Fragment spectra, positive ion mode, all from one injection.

Spectrum(title="F1", z="1+", precursor_mz=246.2050, mz=[246.205, 142.122, 59.049, 158.154, 146.117, 140.143, 228.101, 123.116, 58.065, 128.106], h=[999, 242, 126, 81, 24, 18, 12, 8, 7, 7], ion=["C13H28NO3+ (precursor)", "C8H16NO+", "C3H7O+", "C9H20NO+ loss of C4H8O2", "C7H16NO2+", "C9H18N+", "", "", "", ""])
Interpretation: Ion formula C13H28NO3+; adduct and structure open. Retention 247 s.

Spectrum(title="F2", z="1+", precursor_mz=371.2256, mz=[89.059, 133.085, 177.112, 107.070, 87.044, 151.096], h=[999, 841, 145, 94, 37, 20], ion=["C4H9O2+", "C6H13O3+", "C8H17O4+", "C4H11O3+", "", ""])
Interpretation: Ion formula C16H35O9+; adduct and structure open. Likely class: Organooxygen compounds. Retention 273 s.

Spectrum(title="F3", z="1+", precursor_mz=344.2261, mz=[133.086, 89.059, 327.201, 177.112, 107.070, 283.174, 239.148, 344.222, 151.096, 87.044], h=[999, 777, 250, 249, 71, 63, 53, 32, 32, 24], ion=["C6H13O3+ from *CCOCCOCCO", "C4H9O2+ from *CCOCCO", "C14H31O8+ loss of NH3", "C8H17O4+ from *CCOCCOCCOCCO", "C4H11O3+ from *OCCOCCO", "C12H27O7+ from *OCCOCCOCCOCCOCCOCCO", "C10H23O6+ from *OCCOCCOCCOCCOCCO", "", "", ""])
Interpretation: Best structure, with high confidence: heptaethylene glycol, OCCOCCOCCOCCOCCOCCOCCO (C14H30O8, [M+NH4]+). Likely class: Organooxygen compounds. Retention 220 s.
Possible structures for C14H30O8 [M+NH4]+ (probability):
- heptaethylene glycol, OCCOCCOCCOCCOCCOCCOCCO 0.96
- other 0.04

Spectrum(title="F4", z="1+", precursor_mz=340.2577, mz=[322.248, 340.259, 227.175, 209.164, 226.191, 114.091], h=[999, 879, 142, 131, 25, 22], ion=["C18H32N3O2+ loss of H2O", "C18H34N3O3+ (precursor)", "C12H23N2O2+", "C12H21N2O+", "", ""])
Interpretation: Ion formula C18H34N3O3+; adduct and structure open. Likely class: Lactams. Retention 273 s.

Spectrum(title="F5", z="1+", precursor_mz=388.2520, mz=[133.086, 89.059, 177.112, 371.227, 107.070, 388.250, 327.200, 283.175, 239.147, 221.138], h=[999, 776, 269, 99, 79, 40, 37, 29, 26, 25], ion=["C6H13O3+ from *CCOCCOCCO", "C4H9O2+ from *CCOCCO", "C8H17O4+ from *CCOCCOCCOCCO", "C16H35O9+ loss of NH3", "C4H11O3+ from *OCCOCCO", "C16H38NO9+ (precursor)", "", "", "", ""])
Interpretation: Best structure, with high confidence: Octaethylene glycol, OCCOCCOCCOCCOCCOCCOCCOCCO (C16H34O9, [M+NH4]+). Likely class: Organooxygen compounds. Retention 277 s.
Possible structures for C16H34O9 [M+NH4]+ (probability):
- Octaethylene glycol, OCCOCCOCCOCCOCCOCCOCCOCCO 0.90
- other 0.10

Spectrum(title="F6", z="1+", precursor_mz=340.2576, mz=[322.248, 340.259, 227.175, 209.164, 114.091, 226.191], h=[999, 895, 135, 128, 22, 21], ion=["C18H32N3O2+ loss of H2O", "C18H34N3O3+ (precursor)", "C12H23N2O2+", "C12H21N2O+", "", ""])
Interpretation: Ion formula C18H34N3O3+; adduct and structure open. Retention 272 s.

Spectrum(title="F7", z="1+", precursor_mz=372.2572, mz=[133.086, 89.059, 327.201, 177.112, 283.174, 103.039, 107.070, 239.149, 221.137, 131.070], h=[999, 692, 366, 272, 91, 87, 84, 67, 34, 29], ion=["C6H13O3+", "C4H9O2+", "C14H31O8+ loss of C2H7N", "C8H17O4+", "C12H27O7+ loss of C4H11NO", "C4H7O3+", "C4H11O3+", "C10H23O6+", "", ""])
Interpretation: Ion C16H38NO8+, likely [M+NH4]+ of C16H34O8; structure open. Retention 225 s.
Possible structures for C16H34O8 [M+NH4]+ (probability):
- CCOCCOCCOCCOCCOCCOCCOCCO 0.20
- other 0.80

Spectrum(title="F8", z="1+", precursor_mz=388.2519, mz=[133.086, 89.059, 177.112, 371.227, 107.070, 327.201, 283.175, 151.096, 87.044, 239.149], h=[999, 838, 268, 116, 81, 38, 36, 32, 32, 28], ion=["C6H13O3+ from *CCOCCOCCO", "C4H9O2+ from *CCOCCO", "C8H17O4+ from *CCOCCOCCOCCO", "C16H35O9+ loss of NH3", "C4H11O3+ from *OCCOCCO", "", "", "", "", ""])
Interpretation: Best structure, with high confidence: Octaethylene glycol, OCCOCCOCCOCCOCCOCCOCCOCCO (C16H34O9, [M+NH4]+). Likely class: Organooxygen compounds. Retention 265 s.
Possible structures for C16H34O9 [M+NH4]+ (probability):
- Octaethylene glycol, OCCOCCOCCOCCOCCOCCOCCOCCO 0.90
- other 0.10

Spectrum(title="F9", z="1+", precursor_mz=371.2256, mz=[89.059, 133.086, 177.112, 107.070, 87.044, 130.086], h=[999, 827, 153, 86, 42, 21], ion=["C4H9O2+ from *CCOCCO", "C6H13O3+ from *CCOCCOCCO", "C8H17O4+ from *CCOCCOCCOCCO", "C4H11O3+ from *OCCOCCO", "C4H7O2+", ""])
Interpretation: Best structure, with high confidence: Octaethylene glycol, OCCOCCOCCOCCOCCOCCOCCOCCO (C16H34O9, [M+H]+). Likely class: Organooxygen compounds. Retention 259 s.
Possible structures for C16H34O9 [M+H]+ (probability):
- Octaethylene glycol, OCCOCCOCCOCCOCCOCCOCCOCCO 0.92
- other 0.08

Spectrum(title="F10", z="1+", precursor_mz=331.1348, mz=[331.135, 245.063, 227.053, 273.094, 313.117, 313.081, 313.149, 285.115, 227.175], h=[999, 55, 16, 15, 14, 8, 7, 6, 6], ion=["C13H24NaO8+ (precursor)", "C8H14NaO7+ loss of C5H10O", "C8H12NaO6+", "C10H18NaO7+ loss of C3H6O", "", "", "", "", ""])
Interpretation: Ion C13H24NaO8+, likely [M+Na]+ of C13H24O8; structure open. Retention 267 s.

Spectrum(title="F11", z="1+", precursor_mz=372.2573, mz=[133.086, 89.059, 327.200, 177.112, 103.038, 283.174, 107.070, 239.148, 221.138, 151.096], h=[999, 724, 397, 281, 93, 91, 65, 63, 38, 34], ion=["C6H13O3+", "C4H9O2+", "C14H31O8+ loss of C2H7N", "C8H17O4+", "C4H7O3+", "C12H27O7+ loss of C4H11NO", "C4H11O3+", "C10H23O6+", "", ""])
Interpretation: Ion C16H38NO8+, likely [M+NH4]+ of C16H34O8; structure open. Likely class: Organooxygen compounds. Retention 224 s.
Possible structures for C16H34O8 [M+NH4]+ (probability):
- CCOCCOCCOCCOCCOCCOCCOCCO 0.20
- other 0.80

Spectrum(title="F12", z="1+", precursor_mz=371.2255, mz=[89.059, 133.085, 177.112, 107.070, 87.044, 130.086], h=[999, 779, 142, 90, 40, 22], ion=["C4H9O2+ from *CCOCCO", "C6H13O3+ from *CCOCCOCCO", "C8H17O4+ from *CCOCCOCCOCCO", "C4H11O3+ from *OCCOCCO", "C4H7O2+", ""])
Interpretation: Best structure, with high confidence: Octaethylene glycol, OCCOCCOCCOCCOCCOCCOCCOCCO (C16H34O9, [M+H]+). Likely class: Organooxygen compounds. Retention 272 s.
Possible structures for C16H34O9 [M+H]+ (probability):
- Octaethylene glycol, OCCOCCOCCOCCOCCOCCOCCOCCO 0.92
- other 0.08

Spectrum(title="F13", z="1+", precursor_mz=327.1996, mz=[89.059, 133.086, 177.112, 107.070, 327.201, 167.092, 87.044, 283.174, 151.096, 239.149], h=[999, 863, 145, 88, 48, 42, 30, 28, 27, 24], ion=["C4H9O2+", "C6H13O3+", "C8H17O4+", "C4H11O3+", "C14H31O8+ (precursor)", "", "", "", "", ""])
Interpretation: Ion formula C14H31O8+; adduct and structure open. Retention 223 s.

Spectrum(title="F14", z="1+", precursor_mz=346.2205, mz=[346.222, 328.211, 102.055, 120.065, 284.221, 310.201, 263.164, 245.154, 147.117, 60.044], h=[999, 175, 128, 128, 25, 22, 18, 16, 14, 13], ion=["C17H32NO6+ (precursor)", "C17H30NO5+ loss of H2O", "C4H8NO2+", "C4H10NO3+", "C16H30NO3+ loss of CH2O3", "C17H28NO4+ loss of 2 H2O", "C16H23O3+ loss of CH9NO3", "C16H21O2+", "C11H15+", "C2H6NO+"])
Interpretation: Ion C17H32NO6+, likely [M+H]+ of C17H31NO6; structure open. Retention 279 s.

Spectrum(title="F15", z="1+", precursor_mz=372.2569, mz=[133.085, 89.059, 327.200, 177.112, 107.070, 239.148, 283.174, 103.039, 221.138, 151.096], h=[999, 722, 342, 276, 75, 70, 67, 32, 30, 28], ion=["C6H13O3+", "C4H9O2+", "C14H31O8+ loss of C2H7N", "C8H17O4+", "C4H11O3+", "C10H23O6+", "C12H27O7+ loss of C4H11NO", "", "", ""])
Interpretation: Ion C16H38NO8+, likely [M+NH4]+ of C16H34O8; structure open. Likely class: Organooxygen compounds. Retention 237 s.
Possible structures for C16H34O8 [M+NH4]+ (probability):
- CCOCCOCCOCCOCCOCCOCCOCCO 0.20
- other 0.80

Spectrum(title="F16", z="1+", precursor_mz=388.2520, mz=[133.086, 89.059, 177.112, 371.227, 107.070, 327.200, 283.175, 87.044, 388.253, 239.148], h=[999, 842, 279, 114, 77, 43, 34, 33, 29, 27], ion=["C6H13O3+ from *CCOCCOCCO", "C4H9O2+ from *CCOCCO", "C8H17O4+ from *CCOCCOCCOCCO", "C16H35O9+ loss of NH3", "C4H11O3+ from *OCCOCCO", "C14H31O8+ from *OCCOCCOCCOCCOCCOCCOCCO", "", "", "C16H38NO9+ (precursor)", ""])
Interpretation: Best structure, with high confidence: Octaethylene glycol, OCCOCCOCCOCCOCCOCCOCCOCCO (C16H34O9, [M+NH4]+). Likely class: Organooxygen compounds. Retention 240 s.
Possible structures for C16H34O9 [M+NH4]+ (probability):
- Octaethylene glycol, OCCOCCOCCOCCOCCOCCOCCOCCO 0.90
- other 0.10

Spectrum(title="F17", z="1+", precursor_mz=255.0825, mz=[255.083, 157.083, 139.000, 139.073, 212.118, 196.096, 162.066, 167.047, 209.080, 191.069], h=[999, 164, 115, 37, 11, 10, 9, 7, 6, 6], ion=["C10H16NaO6+ (precursor)", "C6H14NaO3+ loss of C4H2O3", "C4H4NaO4+", "C6H12NaO2+", "", "", "", "", "", ""])
Interpretation: Ion C10H16NaO6+, likely [M+Na]+ of C10H16O6; structure open. Retention 226 s.
Possible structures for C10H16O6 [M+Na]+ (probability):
- 4-[2,2-bis(hydroxymethyl)butoxy]-4-oxobut-2-enoic acid, CCC(CO)(CO)COC(=O)C=CC(=O)O 0.14
- 4-[2-(2-hydroxypropoxy)propoxy]-4-oxobut-2-enoic acid, CC(O)COC(C)COC(=O)C=CC(=O)O 0.07
- COCC(C)(COC)OC(=O)C=CC(=O)O 0.04
- other 0.75

Spectrum(title="F18", z="1+", precursor_mz=388.2518, mz=[133.085, 89.059, 177.112, 371.226, 107.070, 327.200, 221.138, 239.149, 151.096, 283.175], h=[999, 843, 279, 113, 74, 44, 32, 32, 28, 28], ion=["C6H13O3+ from *CCOCCOCCO", "C4H9O2+ from *CCOCCO", "C8H17O4+ from *CCOCCOCCOCCO", "C16H35O9+ loss of NH3", "C4H11O3+ from *OCCOCCO", "C14H31O8+ from *OCCOCCOCCOCCOCCOCCOCCO", "", "", "", ""])
Interpretation: Best structure, with high confidence: Octaethylene glycol, OCCOCCOCCOCCOCCOCCOCCOCCO (C16H34O9, [M+NH4]+). Likely class: Organooxygen compounds. Retention 252 s.
Possible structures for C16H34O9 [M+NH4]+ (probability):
- Octaethylene glycol, OCCOCCOCCOCCOCCOCCOCCOCCO 0.90
- other 0.10

Spectrum(title="F19", z="1+", precursor_mz=223.1529, mz=[59.049, 89.059, 223.152, 205.061, 117.091, 205.098, 163.111, 107.070, 205.120, 177.090], h=[999, 890, 643, 428, 400, 384, 347, 344, 317, 261], ion=["C3H7O+", "C4H9O2+", "C10H23O5+ (precursor)", "", "C6H13O2+", "", "", "C4H11O3+", "", ""])
Interpretation: Ion C10H23O5+, likely [M+H]+ of C10H22O5; structure open. Retention 214 s.
Possible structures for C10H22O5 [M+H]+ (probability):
- 2-[2-[2-(2-hydroxyethoxy)ethoxy]propoxy]propan-1-ol, CC(CO)OCC(C)OCCOCCO 0.10
- other 0.90

Spectrum(title="F20", z="1+", precursor_mz=344.2260, mz=[133.085, 89.059, 177.111, 327.200, 107.070, 283.174, 158.072, 239.148, 284.991, 87.044], h=[999, 809, 254, 224, 87, 60, 47, 47, 46, 32], ion=["C6H13O3+ from *CCOCCOCCO", "C4H9O2+ from *CCOCCO", "C8H17O4+ from *CCOCCOCCOCCO", "C14H31O8+ loss of NH3", "C4H11O3+ from *OCCOCCO", "C12H27O7+ from *OCCOCCOCCOCCOCCOCCO", "", "C10H23O6+ from *OCCOCCOCCOCCOCCO", "", ""])
Interpretation: Best structure, with high confidence: heptaethylene glycol, OCCOCCOCCOCCOCCOCCOCCO (C14H30O8, [M+NH4]+). Likely class: Organooxygen compounds. Retention 245 s.
Possible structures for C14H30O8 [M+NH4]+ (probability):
- heptaethylene glycol, OCCOCCOCCOCCOCCOCCOCCO 0.94
- other 0.06

Spectrum(title="F21", z="1+", precursor_mz=223.1529, mz=[89.059, 59.049, 117.091, 223.151, 107.070, 205.061, 147.101, 205.099, 177.090, 205.121], h=[999, 769, 305, 250, 250, 182, 157, 156, 153, 99], ion=["C4H9O2+", "C3H7O+", "C6H13O2+", "C10H23O5+ (precursor)", "C4H11O3+", "", "C7H15O3+ loss of C3H8O2", "", "", ""])
Interpretation: Ion C10H23O5+, likely [M+H]+ of C10H22O5; structure open. Likely class: Organooxygen compounds. Retention 224 s.

Spectrum(title="F22", z="1+", precursor_mz=344.2260, mz=[133.086, 89.059, 327.201, 177.112, 107.070, 283.175, 239.148, 151.096, 221.138, 131.070], h=[999, 823, 261, 257, 85, 70, 51, 37, 23, 22], ion=["C6H13O3+ from *CCOCCOCCO", "C4H9O2+ from *CCOCCO", "C14H31O8+ loss of NH3", "C8H17O4+ from *CCOCCOCCOCCO", "C4H11O3+ from *OCCOCCO", "C12H27O7+ from *OCCOCCOCCOCCOCCOCCO", "C10H23O6+ from *OCCOCCOCCOCCOCCO", "", "", ""])
Interpretation: Best structure, with high confidence: heptaethylene glycol, OCCOCCOCCOCCOCCOCCOCCO (C14H30O8, [M+NH4]+). Likely class: Organooxygen compounds. Retention 231 s.
Possible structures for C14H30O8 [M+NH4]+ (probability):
- heptaethylene glycol, OCCOCCOCCOCCOCCOCCOCCO 0.96
- other 0.04

Spectrum(title="F23", z="1+", precursor_mz=327.1994, mz=[89.059, 133.086, 177.112, 107.070, 327.201, 167.092, 87.044, 151.096, 283.174, 239.148], h=[999, 868, 146, 92, 48, 39, 29, 27, 26, 24], ion=["C4H9O2+", "C6H13O3+", "C8H17O4+", "C4H11O3+", "C14H31O8+ (precursor)", "", "", "", "", ""])
Interpretation: Ion formula C14H31O8+; adduct and structure open. Retention 234 s.

Spectrum(title="F24", z="1+", precursor_mz=316.1891, mz=[316.190, 176.106, 272.200, 281.101, 253.107, 298.180, 299.110], h=[999, 138, 134, 9, 7, 6, 6], ion=["C19H26NO3+ (precursor)", "C11H14NO+", "C18H26NO+ loss of CO2", "", "", "", ""])
Interpretation: Best ion formula, uncertain: C19H26NO3+. Retention 257 s.

Spectrum(title="F25", z="1+", precursor_mz=255.0827, mz=[255.083, 157.083, 139.000, 139.073, 212.118, 162.066, 195.090, 119.060, 196.096, 238.096], h=[999, 164, 112, 33, 20, 13, 8, 8, 6, 6], ion=["C10H16NaO6+ (precursor)", "C6H14NaO3+ loss of C4H2O3", "C4H4NaO4+", "C6H12NaO2+", "", "", "", "", "", ""])
Interpretation: Ion C10H16NaO6+, likely [M+Na]+ of C10H16O6; structure open. Retention 228 s.
Possible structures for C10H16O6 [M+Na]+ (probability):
- 4-[2,2-bis(hydroxymethyl)butoxy]-4-oxobut-2-enoic acid, CCC(CO)(CO)COC(=O)C=CC(=O)O 0.14
- 4-[2-(2-hydroxypropoxy)propoxy]-4-oxobut-2-enoic acid, CC(O)COC(C)COC(=O)C=CC(=O)O 0.07
- COCC(C)(COC)OC(=O)C=CC(=O)O 0.04
- other 0.75

Spectrum(title="F26", z="1+", precursor_mz=372.2571, mz=[133.085, 89.059, 327.200, 177.111, 107.070, 239.148, 283.174, 103.038, 151.096, 221.137], h=[999, 657, 337, 270, 79, 72, 62, 34, 31, 30], ion=["C6H13O3+", "C4H9O2+", "C14H31O8+ loss of C2H7N", "C8H17O4+", "C4H11O3+", "C10H23O6+", "C12H27O7+ loss of C4H11NO", "", "", ""])
Interpretation: Ion C16H38NO8+, likely [M+NH4]+ of C16H34O8; structure open. Likely class: Organooxygen compounds. Retention 236 s.
Possible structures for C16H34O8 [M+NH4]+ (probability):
- CCOCCOCCOCCOCCOCCOCCOCCO 0.20
- other 0.80

Spectrum(title="F27", z="1+", precursor_mz=327.1997, mz=[89.059, 133.086, 177.112, 107.070, 167.092, 327.200, 87.044, 283.174, 151.096, 239.148], h=[999, 874, 147, 91, 58, 50, 31, 30, 29, 23], ion=["C4H9O2+", "C6H13O3+", "C8H17O4+", "C4H11O3+", "", "C14H31O8+ (precursor)", "", "", "", ""])
Interpretation: Ion formula C14H31O8+; adduct and structure open. Retention 224 s.

Spectrum(title="F28", z="1+", precursor_mz=371.2256, mz=[89.059, 133.086, 177.112, 107.070, 87.044], h=[999, 819, 142, 87, 42], ion=["C4H9O2+ from *CCOCCO", "C6H13O3+ from *CCOCCOCCO", "C8H17O4+ from *CCOCCOCCOCCO", "C4H11O3+ from *OCCOCCO", "C4H7O2+"])
Interpretation: Best structure, with high confidence: Octaethylene glycol, OCCOCCOCCOCCOCCOCCOCCOCCO (C16H34O9, [M+H]+). Likely class: Organooxygen compounds. Retention 261 s.
Possible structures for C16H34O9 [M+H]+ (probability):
- Octaethylene glycol, OCCOCCOCCOCCOCCOCCOCCOCCO 0.92
- other 0.08

Spectrum(title="F29", z="1+", precursor_mz=416.2829, mz=[133.085, 89.059, 177.111, 371.226, 381.115, 335.111, 363.105, 122.071, 353.121, 317.100], h=[999, 743, 327, 177, 150, 138, 113, 87, 81, 75], ion=["C6H13O3+", "C4H9O2+", "C8H17O4+", "C16H35O9+ loss of C2H7N", "", "", "", "", "", ""])
Interpretation: Ion C18H42NO9+, likely [M+NH4]+ of C18H38O9; structure open. Retention 237 s.

Spectrum(title="F30", z="1+", precursor_mz=339.1895, mz=[339.191, 204.138, 187.111, 105.069, 145.101, 321.144, 159.116, 157.049, 118.049, 123.079], h=[999, 691, 230, 85, 70, 55, 52, 49, 46, 32], ion=["C17H27N2O5+ (precursor)", "C13H18NO+", "C13H15O+", "C8H9+", "C11H13+", "", "C12H15+", "C7H9O4+", "C4H8NO3+", ""])
Interpretation: Formula C17H26N2O5 ([M+H]+), rings plus double bonds: 6. No structure assigned. Retention 238 s.

Spectrum(title="F31", z="1+", precursor_mz=388.2521, mz=[133.085, 89.059, 177.112, 371.227, 107.070, 388.249, 327.201, 87.044, 283.174, 239.148], h=[999, 857, 259, 110, 86, 48, 37, 36, 35, 33], ion=["C6H13O3+ from *CCOCCOCCO", "C4H9O2+ from *CCOCCO", "C8H17O4+ from *CCOCCOCCOCCO", "C16H35O9+ loss of NH3", "C4H11O3+ from *OCCOCCO", "C16H38NO9+ (precursor)", "", "", "", ""])
Interpretation: Best structure, with high confidence: Octaethylene glycol, OCCOCCOCCOCCOCCOCCOCCOCCO (C16H34O9, [M+NH4]+). Likely class: Organooxygen compounds. Retention 278 s.
Possible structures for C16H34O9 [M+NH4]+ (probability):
- Octaethylene glycol, OCCOCCOCCOCCOCCOCCOCCOCCO 0.90
- other 0.10

Spectrum(title="F32", z="1+", precursor_mz=344.2260, mz=[133.086, 89.059, 177.112, 327.201, 107.070, 283.174, 239.148, 151.096, 195.122, 221.138], h=[999, 784, 269, 252, 76, 68, 50, 36, 27, 23], ion=["C6H13O3+ from *CCOCCOCCO", "C4H9O2+ from *CCOCCO", "C8H17O4+ from *CCOCCOCCOCCO", "C14H31O8+ loss of NH3", "C4H11O3+ from *OCCOCCO", "C12H27O7+ from *OCCOCCOCCOCCOCCOCCO", "C10H23O6+ from *OCCOCCOCCOCCOCCO", "", "", ""])
Interpretation: Best structure, with high confidence: heptaethylene glycol, OCCOCCOCCOCCOCCOCCOCCO (C14H30O8, [M+NH4]+). Likely class: Organooxygen compounds. Retention 233 s.
Possible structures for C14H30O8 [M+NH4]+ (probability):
- heptaethylene glycol, OCCOCCOCCOCCOCCOCCOCCO 0.96
- other 0.04

Spectrum(title="F33", z="1+", precursor_mz=327.1996, mz=[89.059, 133.085, 177.112, 107.070, 327.200, 283.174, 167.092, 87.044, 151.096, 239.148], h=[999, 864, 148, 89, 43, 29, 29, 28, 23, 20], ion=["C4H9O2+", "C6H13O3+", "C8H17O4+", "C4H11O3+", "C14H31O8+ (precursor)", "", "", "", "", ""])
Interpretation: Ion formula C14H31O8+; adduct and structure open. Likely class: Organooxygen compounds. Retention 236 s.

Spectrum(title="F34", z="1+", precursor_mz=371.2254, mz=[89.059, 133.086, 177.112, 107.070, 87.044], h=[999, 858, 153, 89, 42], ion=["C4H9O2+", "C6H13O3+", "C8H17O4+", "C4H11O3+", "C4H7O2+"])
Interpretation: Ion formula C16H35O9+; adduct and structure open. Likely class: Organooxygen compounds. Retention 249 s.

Spectrum(title="F35", z="1+", precursor_mz=312.1425, mz=[266.138, 312.143, 248.128, 193.122, 220.133, 294.133, 161.096, 203.106, 74.023, 175.111], h=[999, 735, 211, 160, 124, 109, 91, 68, 53, 50], ion=["C14H20NO4+ loss of CH2O2", "C15H22NO6+ (precursor)", "C14H18NO3+ loss of CH2O2 + H2O", "C12H17O2+", "C13H18NO2+ loss of C2H4O4", "C15H20NO5+ loss of H2O", "C11H13O+", "C13H15O2+", "C2H4NO2+", "C12H15O+"])
Interpretation: Neutral formula C15H21NO6 ([M+H]+); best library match 3-Pyrrolidineacetic acid, 2-carboxy-4-[(1Z,3E,5R)-5-carboxy-1-methyl-1,3-hexadien-1-yl]-, (2S,3S,4S)-, SMILES C(C=CC(C)C(=O)O)=C(C)C1CNC(C(=O)O)C1CC(=O)O. Class: Carboxylic acids and derivatives. Retention 221 s.

Spectrum(title="F36", z="1+", precursor_mz=388.2518, mz=[133.086, 89.059, 177.112, 371.227, 107.070, 283.174, 327.200, 221.138, 87.043, 151.097], h=[999, 803, 262, 99, 77, 36, 35, 28, 26, 26], ion=["C6H13O3+ from *CCOCCOCCO", "C4H9O2+ from *CCOCCO", "C8H17O4+ from *CCOCCOCCOCCO", "C16H35O9+ loss of NH3", "C4H11O3+ from *OCCOCCO", "", "", "", "", ""])
Interpretation: Best structure, with high confidence: Octaethylene glycol, OCCOCCOCCOCCOCCOCCOCCOCCO (C16H34O9, [M+NH4]+). Likely class: Organooxygen compounds. Retention 253 s.
Possible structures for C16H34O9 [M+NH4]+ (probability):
- Octaethylene glycol, OCCOCCOCCOCCOCCOCCOCCOCCO 0.90
- other 0.10

Spectrum(title="F37", z="1+", precursor_mz=255.0825, mz=[255.083, 157.083, 139.000, 139.073, 167.046, 157.051], h=[999, 171, 140, 46, 6, 6], ion=["C10H16NaO6+ (precursor)", "C6H14NaO3+ loss of C4H2O3", "C4H4NaO4+", "C6H12NaO2+", "", ""])
Interpretation: Ion C10H16NaO6+, likely [M+Na]+ of C10H16O6; structure open. Retention 240 s.
Possible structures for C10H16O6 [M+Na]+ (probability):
- 4-[2,2-bis(hydroxymethyl)butoxy]-4-oxobut-2-enoic acid, CCC(CO)(CO)COC(=O)C=CC(=O)O 0.14
- 4-[2-(2-hydroxypropoxy)propoxy]-4-oxobut-2-enoic acid, CC(O)COC(C)COC(=O)C=CC(=O)O 0.07
- COCC(C)(COC)OC(=O)C=CC(=O)O 0.04
- other 0.75

Spectrum(title="F38", z="1+", precursor_mz=246.2049, mz=[246.205, 142.122, 59.049, 158.153, 146.117, 140.143, 228.100, 128.107, 123.117, 218.079], h=[999, 232, 120, 82, 22, 19, 10, 10, 7, 6], ion=["C13H28NO3+ (precursor)", "C8H16NO+", "C3H7O+", "C9H20NO+ loss of C4H8O2", "C7H16NO2+", "C9H18N+", "", "C7H14NO+", "", ""])
Interpretation: Ion formula C13H28NO3+; adduct and structure open. Retention 243 s.

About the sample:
Source given for the study: environmental samples
MS platform: LTQ Orbitrap Elite
Sample metadata: material: bulk seawater dissolved organic matter; extract: solid phase extraction, PPL 200 mg
Data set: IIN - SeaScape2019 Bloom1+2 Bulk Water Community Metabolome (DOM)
